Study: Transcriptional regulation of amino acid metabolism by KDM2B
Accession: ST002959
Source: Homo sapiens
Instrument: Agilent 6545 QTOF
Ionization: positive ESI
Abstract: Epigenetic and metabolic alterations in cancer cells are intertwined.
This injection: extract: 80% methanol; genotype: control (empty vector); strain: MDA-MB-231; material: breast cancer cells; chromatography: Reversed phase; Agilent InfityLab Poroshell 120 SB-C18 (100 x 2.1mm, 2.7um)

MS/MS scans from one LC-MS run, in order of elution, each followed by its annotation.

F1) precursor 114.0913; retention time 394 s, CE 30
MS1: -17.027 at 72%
114.091 : 10000 "precursor"
97.065 : 2244 "C6H9O+"
96.082 : 472 "C6H10N+"
95.049 : 233
86.072 : 229
82.030 : 732
79.055 : 618 "C6H7+"
73.066 : 1237 "C4H9O+"
72.938 : 398
71.049 : 208
70.030 : 400 "C3H4NO+"
69.071 : 8135 "C5H9+"
68.050 : 264
67.055 : 256
55.019 : 365 "C3H3O+"
Result: The ion is C6H12NO+. Estimated probability 1.00.

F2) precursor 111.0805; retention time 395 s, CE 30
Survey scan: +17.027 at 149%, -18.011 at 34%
111.081 : 10000 "precursor"
93.070 : 1735 "C7H9+"
83.992 : 1035
83.050 : 3027 "C5H7O+"
69.071 : 1785 "C5H9+"
55.055 : 4365 "C4H7+"
Result: Likely formula C7H10O ([M+H]+, ion C7H11O+). Estimated probability 0.91.

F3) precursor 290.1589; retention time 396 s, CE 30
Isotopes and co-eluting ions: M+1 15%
273.135 : 459 "C13H21O6+"
255.124 : 710 "C13H19O5+"
253.880 : 191
237.114 : 534 "C13H17O4+"
227.128 : 3022 "C12H19O4+"
219.101 : 367
209.117 : 634 "C12H17O3+"
205.170 : 299
191.106 : 399
185.117 : 1658
181.121 : 320
175.105 : 202
170.090 : 325
169.087 : 10000 "C9H13O3+"
167.107 : 2214 "C10H15O2+"
157.122 : 737 "C9H17O2+"
152.100 : 145
139.111 : 1516
129.055 : 205
128.108 : 303
127.076 : 3630 "C7H11O2+"
125.060 : 152
123.117 : 346
121.101 : 459 "C9H13+"
120.089 : 248
119.087 : 285
113.061 : 167
111.044 : 1024 "C6H7O2+"
109.066 : 684 "C7H9O+"
101.060 : 2384 "C5H9O2+"
97.065 : 253
91.055 : 202
88.076 : 259
83.086 : 179
71.073 : 412
59.050 : 249
Result: Likely formula C13H20O6 ([M+NH4]+, ion C13H24NO6+). Estimated probability 0.92.
Possible structures for C13H20O6 [M+NH4]+ (probability): 6,8-dioxotridecanedioic acid, O=C(O)CCCCC(=O)CC(=O)CCCCC(=O)O: 0.05; CCC1CC(=O)OC(C)CC(=O)OC(C)CC(=O)O1: 0.03; CC(C)(CC(=O)CC(=O)CC(C)(C)C(=O)O)C(=O)O (in silico): 0.03; other: 0.89

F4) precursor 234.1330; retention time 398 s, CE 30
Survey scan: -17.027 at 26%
217.106 : 929
216.124 : 1282 "C10H18NO4+"
202.108 : 851 "C9H16NO4+"
199.095 : 2634
198.113 : 295
190.122 : 424
188.075 : 434
184.096 : 740
181.086 : 1252 "C10H13O3+"
179.106 : 583
175.061 : 240
173.081 : 812 "C8H13O4+"
171.102 : 2991 "C9H15O3+"
163.075 : 371
157.085 : 387
153.092 : 1389 "C9H13O2+"
143.108 : 640 "C8H15O2+"
139.076 : 843 "C8H11O2+"
130.050 : 596 "C5H8NO3+"
129.091 : 571 "C7H13O2+"
125.097 : 864 "C8H13O+"
116.034 : 268
115.076 : 293
113.060 : 580 "C6H9O2+"
111.081 : 1471 "C7H11O+"
104.072 : 7759 "C4H10NO2+"
101.060 : 263
100.114 : 243
97.065 : 591 "C6H9O+"
88.040 : 634 "C3H6NO2+"
86.097 : 10000 "C5H12N+"
85.065 : 279
72.045 : 626 "C3H6NO+"
69.071 : 252
58.066 : 550 "C3H8N+"
57.071 : 403 "C4H9+"
Result: Likely formula C10H19NO5 ([M+H]+, ion C10H20NO5+). Likely class: Carboxylic acids and derivatives. Estimated probability 0.99.
Possible structures for C10H19NO5 [M+H]+ (probability): Methyl pantothenate, COC(=O)CCNC(=O)C(O)C(C)(C)CO: 0.49; 4-aminobutanoyl (2R)-2,4-dihydroxy-3,3-dimethylbutanoate, CC(C)(CO)C(O)C(=O)OC(=O)CCCN: 0.06; other: 0.45

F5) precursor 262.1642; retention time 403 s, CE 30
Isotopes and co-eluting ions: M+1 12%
248.902 : 3045
233.923 : 4281
228.138 : 2061
217.167 : 2207
215.910 : 2431
209.080 : 2704
185.083 : 3025
179.118 : 2799
174.899 : 2614
169.087 : 10000 "C9H13O3+"
167.070 : 2422 "C9H11O3+"
123.080 : 6496 "C8H11O+"
120.081 : 4549
116.071 : 3231
109.066 : 2872 "C7H9O+"
101.060 : 4180 "C5H9O2+"
97.065 : 2970 "C6H9O+"
84.960 : 2812
57.071 : 2406 "C4H9+"
Result: The ion is C12H24NO5+. Estimated probability 0.94.

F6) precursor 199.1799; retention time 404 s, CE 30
199.181 : 6318 "precursor"
182.190 : 2446
181.087 : 1067
180.175 : 508
165.091 : 339
163.148 : 705
153.092 : 690
152.970 : 1224
140.144 : 421 "C9H18N+"
139.076 : 731
135.080 : 994
134.958 : 473
125.060 : 341
123.080 : 1169
121.101 : 1185 "C9H13+"
119.085 : 371
117.103 : 429 "C5H13N2O+"
111.117 : 1722 "C8H15+"
109.101 : 429 "C8H13+"
107.086 : 956 "C8H11+"
106.964 : 1323
104.948 : 410
100.076 : 3064 "C5H10NO+"
97.065 : 495 "C6H9O+"
95.086 : 757 "C7H11+"
93.071 : 859 "C7H9+"
85.065 : 333
83.086 : 900 "C6H11+"
81.071 : 704 "C6H9+"
74.097 : 10000 "C4H12N+"
72.045 : 840 "C3H6NO+"
71.050 : 747 "C4H7O+"
69.071 : 2150 "C5H9+"
58.066 : 1054 "C3H8N+"
57.071 : 378
55.055 : 359
Result: Likely formula C11H22N2O ([M+H]+, ion C11H23N2O+). Likely class: Organic carbonic acids and derivatives. Estimated probability 0.92.
Possible structures for C11H22N2O [M+H]+ (probability): 3-cyclohexyl-1,1-diethylurea, CCN(CC)C(=O)NC1CCCCC1: 0.16; other: 0.84

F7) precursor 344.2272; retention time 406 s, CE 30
327.199 : 471
251.809 : 276
197.865 : 268
186.124 : 630
177.111 : 1118
133.087 : 7417 "C6H13O3+ (piece *CCOCCOCCO)"
105.074 : 351
89.061 : 10000 "C4H9O2+ (piece *CCOCCO)"
86.097 : 315
72.081 : 292
Result: [M+NH4]+ of C14H30O8: heptaethylene glycol, OCCOCCOCCOCCOCCOCCOCCO. Likely class: Organooxygen compounds. Estimated probability 0.94.
Possible structures for C14H30O8 [M+NH4]+ (probability): heptaethylene glycol, OCCOCCOCCOCCOCCOCCOCCO: 0.94; other: 0.06

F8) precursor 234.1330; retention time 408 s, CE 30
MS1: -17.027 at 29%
217.106 : 3105
202.108 : 649 "C9H16NO4+"
199.096 : 9678
190.122 : 1541
189.137 : 578
188.076 : 1005
184.096 : 818
181.087 : 4553 "C10H13O3+"
179.106 : 1438
173.081 : 1260 "C8H13O4+"
171.103 : 10000 "C9H15O3+"
163.075 : 1027 "C10H11O2+"
155.069 : 589
153.090 : 5015
143.106 : 1175
139.076 : 1465 "C8H11O2+"
135.080 : 1108 "C9H11O+"
129.091 : 1843 "C7H13O2+"
127.076 : 889 "C7H11O2+"
125.096 : 3328 "C8H13O+"
116.034 : 629
115.075 : 1403 "C6H11O2+"
113.060 : 1010 "C6H9O2+"
111.081 : 4128 "C7H11O+"
109.101 : 618 "C8H13+"
104.071 : 8398
101.059 : 720 "C5H9O2+"
97.065 : 1284 "C6H9O+"
95.086 : 556 "C7H11+"
88.022 : 623
86.097 : 9277
81.997 : 554
72.046 : 720
58.066 : 698
57.071 : 1098 "C4H9+"
54.904 : 549
Result: The ion is C10H20NO5+. Estimated probability 1.00.

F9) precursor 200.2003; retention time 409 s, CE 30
200.200 : 10000 "precursor"
186.023 : 474
183.100 : 553
182.190 : 7466
165.091 : 677
163.148 : 389
159.013 : 659
154.159 : 432 "C10H20N+"
151.075 : 564
139.076 : 429
137.096 : 704
126.127 : 892 "C8H16N+"
123.080 : 1238
119.085 : 480
114.055 : 677
113.060 : 482
111.118 : 962 "C8H15+"
109.101 : 597 "C8H13+"
108.959 : 594
100.076 : 2443 "C5H10NO+"
97.065 : 902 "C6H9O+"
95.086 : 1562 "C7H11+"
93.071 : 611 "C7H9+"
83.086 : 1004 "C6H11+"
81.071 : 1328 "C6H9+"
75.100 : 675
74.097 : 7759 "C4H12N+"
72.045 : 930 "C3H6NO+"
71.050 : 682 "C4H7O+"
69.071 : 1417 "C5H9+"
67.055 : 446 "C5H7+"
58.066 : 514 "C3H8N+"
55.055 : 573 "C4H7+"
Result: The ion is C12H26NO+. Estimated probability 1.00.

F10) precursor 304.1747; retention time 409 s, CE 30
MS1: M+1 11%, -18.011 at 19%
269.901 : 1287
269.137 : 1604
251.129 : 4500 "C14H19O4+"
233.117 : 2404
205.123 : 1455 "C13H17O2+"
202.051 : 1462
193.897 : 1225
185.119 : 4492
182.791 : 1385
177.069 : 3206
169.086 : 7866 "C9H13O3+"
167.107 : 4019 "C10H15O2+"
165.091 : 1783 "C10H13O2+"
157.123 : 1301 "C9H17O2+"
139.111 : 4470 "C9H15O+"
127.076 : 8164 "C7H11O2+"
125.061 : 3333 "C7H9O2+"
123.080 : 1416 "C8H11O+"
111.118 : 10000 "C8H15+"
109.065 : 1877 "C7H9O+"
103.039 : 4724 "C4H7O3+"
101.060 : 5864 "C5H9O2+"
88.076 : 2888
69.071 : 1500 "C5H9+"
57.071 : 1417 "C4H9+"
Result: The ion is C14H26NO6+. Estimated probability 0.99.

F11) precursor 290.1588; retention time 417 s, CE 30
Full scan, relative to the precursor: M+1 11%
273.130 : 688
255.124 : 1126 "C13H19O5+"
253.880 : 503
237.110 : 1343
227.128 : 3591
219.101 : 566
209.117 : 1206 "C12H17O3+"
205.170 : 539
191.106 : 547
185.116 : 1519
169.087 : 10000 "C9H13O3+"
167.107 : 2052 "C10H15O2+"
157.123 : 454 "C9H17O2+"
139.111 : 1450
135.080 : 422 "C9H11O+"
127.076 : 2676 "C7H11O2+"
121.102 : 675 "C9H13+"
120.089 : 547
119.085 : 397
111.044 : 1076 "C6H7O2+"
109.065 : 743 "C7H9O+"
101.060 : 1896 "C5H9O2+"
88.076 : 518
72.082 : 574
71.022 : 295
57.071 : 580 "C4H9+"
Result: Likely formula C13H20O6 ([M+NH4]+, ion C13H24NO6+). Estimated probability 0.91.
Possible structures for C13H20O6 [M+NH4]+ (probability): 6,8-dioxotridecanedioic acid, O=C(O)CCCCC(=O)CC(=O)CCCCC(=O)O: 0.05; CCC1CC(=O)OC(C)CC(=O)OC(C)CC(=O)O1: 0.03; CC(C)(CC(=O)CC(=O)CC(C)(C)C(=O)O)C(=O)O (in silico): 0.03; other: 0.89

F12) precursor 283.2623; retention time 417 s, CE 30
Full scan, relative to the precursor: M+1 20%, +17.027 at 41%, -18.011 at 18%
283.264 : 3369 "precursor"
265.252 : 1912
254.884 : 2598
187.149 : 1827
149.134 : 3228 "C11H17+"
135.118 : 5991 "C10H15+"
133.085 : 2766
111.117 : 2386 "C8H15+"
109.101 : 4946 "C8H13+"
107.087 : 2617
97.102 : 3977 "C7H13+"
95.086 : 8066 "C7H11+"
93.038 : 2356
91.058 : 3733
89.061 : 7456
85.102 : 3220 "C6H13+"
83.086 : 4382 "C6H11+"
81.071 : 7148 "C6H9+"
77.006 : 2524
75.026 : 3193
71.086 : 6885 "C5H11+"
69.071 : 2573 "C5H9+"
67.055 : 4326 "C5H7+"
61.011 : 3298
59.032 : 4333
57.071 : 10000 "C4H9+"
55.055 : 2571 "C4H7+"
Result: The ion is C18H35O2+. Estimated probability 1.00.

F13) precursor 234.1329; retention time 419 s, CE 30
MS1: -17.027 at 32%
217.106 : 2317
202.108 : 870 "C9H16NO4+"
199.096 : 7832
190.122 : 1433
185.883 : 548
181.087 : 4392 "C10H13O3+"
179.106 : 1704
173.081 : 2124 "C8H13O4+"
172.105 : 585
171.102 : 10000 "C9H15O3+"
163.075 : 674 "C10H11O2+"
157.085 : 624
153.090 : 3613
143.108 : 1307 "C8H15O2+"
139.076 : 1041 "C8H11O2+"
137.133 : 620
129.091 : 1925 "C7H13O2+"
127.076 : 1091 "C7H11O2+"
125.096 : 2764 "C8H13O+"
115.075 : 1041 "C6H11O2+"
113.060 : 1448 "C6H9O2+"
111.081 : 3840 "C7H11O+"
104.071 : 4446
101.134 : 506 "C7H17+"
97.065 : 1510 "C6H9O+"
88.022 : 807
86.097 : 6265
83.086 : 662 "C6H11+"
58.066 : 870
57.071 : 1221 "C4H9+"
Result: The ion is C10H20NO5+. Estimated probability 1.00.

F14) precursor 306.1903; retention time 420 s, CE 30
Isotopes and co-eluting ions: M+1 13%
225.113 : 7397 "C12H17O4+"
129.143 : 5835
125.060 : 6064 "C7H9O2+"
123.082 : 10000 "C8H11O+"
115.075 : 7349 "C6H11O2+"
112.121 : 6836
101.060 : 5801 "C5H9O2+"
97.065 : 7261 "C6H9O+"
58.066 : 6245
55.918 : 5327
Result: The ion is C14H28NO6+. Estimated probability 0.92.

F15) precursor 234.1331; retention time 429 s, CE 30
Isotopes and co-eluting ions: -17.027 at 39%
217.106 : 4573
199.097 : 9336 "C10H15O4+"
190.122 : 2725
185.081 : 2742 "C9H13O4+"
181.087 : 4946 "C10H13O3+"
179.106 : 2152
171.103 : 7944 "C9H15O3+"
153.090 : 6528
149.060 : 1713 "C9H9O2+"
129.091 : 2308 "C7H13O2+"
125.097 : 2029 "C8H13O+"
123.117 : 1241 "C9H15+"
115.075 : 3086 "C6H11O2+"
113.060 : 1121 "C6H9O2+"
111.081 : 4082 "C7H11O+"
104.071 : 8574
101.060 : 2159 "C5H9O2+"
98.920 : 1313
97.065 : 2612 "C6H9O+"
95.085 : 1348 "C7H11+"
87.020 : 1487
86.097 : 10000
83.086 : 1522 "C6H11+"
58.066 : 1832
56.049 : 1271
Result: The ion is C10H20NO5+. Estimated probability 1.00.

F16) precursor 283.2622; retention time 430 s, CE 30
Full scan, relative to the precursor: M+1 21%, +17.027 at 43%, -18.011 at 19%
283.263 : 10000 "precursor"
253.865 : 3098
165.163 : 1890
135.118 : 5444 "C10H15+"
121.101 : 2438 "C9H13+"
117.074 : 1888
111.081 : 2898 "C7H11O+"
109.101 : 3162 "C8H13+"
107.086 : 2170 "C8H11+"
97.102 : 3154 "C7H13+"
95.086 : 3958 "C7H11+"
91.058 : 2125
89.061 : 6367
85.102 : 5288 "C6H13+"
83.086 : 6108 "C6H11+"
81.070 : 6465 "C6H9+"
77.006 : 3179
71.086 : 5801 "C5H11+"
69.071 : 6362 "C5H9+"
61.011 : 4583
59.032 : 1882
57.071 : 6528 "C4H9+"
Result: Likely formula C18H34O2 ([M+H]+, ion C18H35O2+). Likely class: Fatty Acyls. Estimated probability 0.91.

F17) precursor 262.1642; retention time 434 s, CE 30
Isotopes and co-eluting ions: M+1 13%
248.902 : 1663
227.092 : 1881
215.913 : 1805
209.117 : 1190 "C12H17O3+"
202.107 : 10000 "C9H16NO4+"
185.081 : 2078 "C9H13O4+"
169.087 : 2152 "C9H13O3+"
167.070 : 1940 "C9H11O3+"
157.087 : 1617 "C8H13O3+"
155.071 : 1112
148.004 : 1047
139.076 : 1478 "C8H11O2+"
128.071 : 1234
123.080 : 1243 "C8H11O+"
116.053 : 1555
97.065 : 1829 "C6H9O+"
84.960 : 1777
60.086 : 1065
57.071 : 2236 "C4H9+"
Result: The ion is C12H24NO5+. Estimated probability 0.96.

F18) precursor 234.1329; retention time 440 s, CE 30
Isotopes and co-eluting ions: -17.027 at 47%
217.106 : 5366
199.095 : 9463
190.122 : 3994
189.139 : 1691
188.105 : 2489
185.081 : 2698 "C9H13O4+"
181.087 : 4519 "C10H13O3+"
179.106 : 4006
173.081 : 3042 "C8H13O4+"
171.103 : 6665 "C9H15O3+"
153.092 : 5688 "C9H13O2+"
148.846 : 1512
139.076 : 2310 "C8H11O2+"
129.091 : 2698 "C7H13O2+"
127.076 : 1992 "C7H11O2+"
115.075 : 2240 "C6H11O2+"
111.044 : 4163 "C6H7O2+"
104.070 : 7651
101.060 : 2197 "C5H9O2+"
97.065 : 3521 "C6H9O+"
88.022 : 1742
86.097 : 10000
73.065 : 1471 "C4H9O+"
58.066 : 3596
57.071 : 1990 "C4H9+"
Result: The ion is C10H20NO5+. Estimated probability 1.00.
